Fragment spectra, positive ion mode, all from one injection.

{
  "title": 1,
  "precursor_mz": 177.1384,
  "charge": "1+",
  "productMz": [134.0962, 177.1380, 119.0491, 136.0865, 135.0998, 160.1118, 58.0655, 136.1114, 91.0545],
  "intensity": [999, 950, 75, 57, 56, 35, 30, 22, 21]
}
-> C11H17N2+; most likely C11H16N2 as [M+H]+. No structure assigned. RT 11.8 min.
Structure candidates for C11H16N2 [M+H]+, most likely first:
1-(3-Methylphenyl)piperazine, Cc1cccc(N2CCNCC2)c1 0.20
1-(4-methylphenyl)piperazine, Cc1ccc(N2CCNCC2)cc1 0.05
Ortho-Methylphenylpiperazine, Cc1ccccc1N1CCNCC1 0.03
1-methyl-3-phenylpiperazine, CN1CCNC(c2ccccc2)C1 0.03
something else 0.69
Assigned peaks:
177.1380 = C11H17N2+ (precursor)
134.0962 = C9H12N+ (loss of C2H5N)

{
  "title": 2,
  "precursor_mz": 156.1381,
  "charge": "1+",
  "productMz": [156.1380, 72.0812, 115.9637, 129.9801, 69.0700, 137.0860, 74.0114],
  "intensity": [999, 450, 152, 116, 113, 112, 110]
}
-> The ion is C9H18NO+. RT 11.4 min.
Assigned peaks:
156.1380 = C9H18NO+ (precursor)
72.0812 = C4H10N+ (loss of C5H8O)
69.0700 = C5H9+ (loss of C4H9NO)

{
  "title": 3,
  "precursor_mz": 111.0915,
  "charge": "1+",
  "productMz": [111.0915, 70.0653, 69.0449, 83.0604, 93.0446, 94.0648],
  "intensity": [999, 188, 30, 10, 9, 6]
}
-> The ion is C6H11N2+. RT 11.8 min.
Assigned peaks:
111.0915 = C6H11N2+ (precursor)
83.0604 = C4H7N2+ (loss of C2H4)
70.0653 = C4H8N+ (loss of C2H3N)
69.0449 = C3H5N2+ (loss of C3H6)

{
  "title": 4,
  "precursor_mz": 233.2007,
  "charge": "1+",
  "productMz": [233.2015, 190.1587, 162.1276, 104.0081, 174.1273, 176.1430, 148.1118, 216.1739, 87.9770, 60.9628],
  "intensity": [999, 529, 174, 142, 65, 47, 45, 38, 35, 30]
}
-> C15H25N2+; most likely C15H24N2 as [M+H]+. No structure assigned. RT 11.7 min.
Assigned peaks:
233.2015 = C15H25N2+ (precursor)
216.1739 = C15H22N+ (loss of NH3)
190.1587 = C13H20N+ (loss of C2H5N)
176.1430 = C12H18N+ (loss of C3H7N)
174.1273 = C12H16N+ (loss of C3H9N)
162.1276 = C11H16N+ (loss of C4H9N)
148.1118 = C10H14N+ (loss of C5H11N)

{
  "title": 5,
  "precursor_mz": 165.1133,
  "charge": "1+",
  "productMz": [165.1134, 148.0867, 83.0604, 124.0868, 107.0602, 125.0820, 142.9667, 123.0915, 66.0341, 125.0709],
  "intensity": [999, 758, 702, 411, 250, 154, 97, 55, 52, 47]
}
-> The ion is C8H13N4+. RT 11.8 min.
Assigned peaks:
165.1134 = C8H13N4+ (precursor)
148.0867 = C8H10N3+ (loss of NH3)
125.0820 = C5H9N4+ (loss of C3H4)
124.0868 = C6H10N3+ (loss of C2H3N)
123.0915 = C7H11N2+ (loss of CH2N2)
107.0602 = C6H7N2+ (loss of C2H6N2)
83.0604 = C4H7N2+ (loss of C4H6N2)
66.0341 = C4H4N+ (loss of C4H9N3)

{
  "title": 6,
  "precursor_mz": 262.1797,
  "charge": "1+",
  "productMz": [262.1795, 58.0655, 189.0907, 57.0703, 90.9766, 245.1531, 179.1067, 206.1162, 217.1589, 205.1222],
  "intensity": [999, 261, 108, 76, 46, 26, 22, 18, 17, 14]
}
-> The ion is C16H24NO2+. RT 11.8 min.
Assigned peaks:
262.1795 = C16H24NO2+ (precursor)
245.1531 = C16H21O2+ (loss of NH3)
217.1589 = C15H21O+ (loss of CH3NO)
205.1222 = C13H17O2+ (loss of C3H7N)
189.0907 = C12H13O2+ (loss of C4H11N)
179.1067 = C11H15O2+ (loss of C5H9N)
58.0655 = C3H8N+
57.0703 = C4H9+

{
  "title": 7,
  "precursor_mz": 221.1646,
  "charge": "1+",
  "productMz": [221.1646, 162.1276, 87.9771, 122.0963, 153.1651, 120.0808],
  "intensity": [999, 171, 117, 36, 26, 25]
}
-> The ion is C13H21N2O+. RT 11.7 min.
Assigned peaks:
221.1646 = C13H21N2O+ (precursor)
162.1276 = C11H16N+ (loss of C2H5NO)
122.0963 = C8H12N+ (loss of C5H9NO)
120.0808 = C8H10N+ (loss of C5H11NO)

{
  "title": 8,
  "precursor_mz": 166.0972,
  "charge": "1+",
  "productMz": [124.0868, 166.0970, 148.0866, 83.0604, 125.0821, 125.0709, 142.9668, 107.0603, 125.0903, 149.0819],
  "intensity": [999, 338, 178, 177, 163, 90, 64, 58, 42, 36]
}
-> C8H12N3O+; most likely C8H11N3O as [M+H]+. No structure assigned. RT 11.8 min.
Structure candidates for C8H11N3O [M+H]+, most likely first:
N-(2,5-dimethylpyrimidin-4-yl)acetamide, CC(=O)Nc1nc(C)ncc1C (in silico) 0.09
CC(=O)Nc1cnc(C)nc1C (in silico) 0.04
CC(=O)Nc1nc(C)cnc1C (in silico) 0.04
something else 0.83
Assigned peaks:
166.0970 = C8H12N3O+ (precursor)
148.0866 = C8H10N3+ (loss of H2O)
125.0709 = C6H9N2O+ (loss of C2H3N)
124.0868 = C6H10N3+ (loss of C2H2O)
107.0603 = C6H7N2+ (loss of C2H5NO)
83.0604 = C4H7N2+ (loss of C4H5NO)

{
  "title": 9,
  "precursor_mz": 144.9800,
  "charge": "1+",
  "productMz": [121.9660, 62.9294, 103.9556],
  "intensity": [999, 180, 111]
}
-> Unassigned. RT 10.1 min.

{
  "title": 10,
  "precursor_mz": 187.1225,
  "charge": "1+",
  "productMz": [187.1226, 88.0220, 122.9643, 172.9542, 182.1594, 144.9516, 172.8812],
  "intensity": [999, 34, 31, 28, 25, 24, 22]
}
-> Not annotated. RT 11.2 min.

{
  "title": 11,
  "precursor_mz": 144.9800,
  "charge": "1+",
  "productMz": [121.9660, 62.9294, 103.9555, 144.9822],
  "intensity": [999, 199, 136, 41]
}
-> No confident match or formula. RT 11.1 min.

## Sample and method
Organism or sample type: Rattus
MS platform: Q Exactive
Preparation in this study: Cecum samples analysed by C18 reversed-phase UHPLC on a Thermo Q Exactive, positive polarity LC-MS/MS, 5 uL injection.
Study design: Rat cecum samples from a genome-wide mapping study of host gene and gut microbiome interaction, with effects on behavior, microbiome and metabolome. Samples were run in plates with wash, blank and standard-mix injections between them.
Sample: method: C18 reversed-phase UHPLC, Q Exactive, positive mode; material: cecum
Data set: SEED - Rat Cecum
Keywords: SEED, CMI, rat, cecum
MassIVE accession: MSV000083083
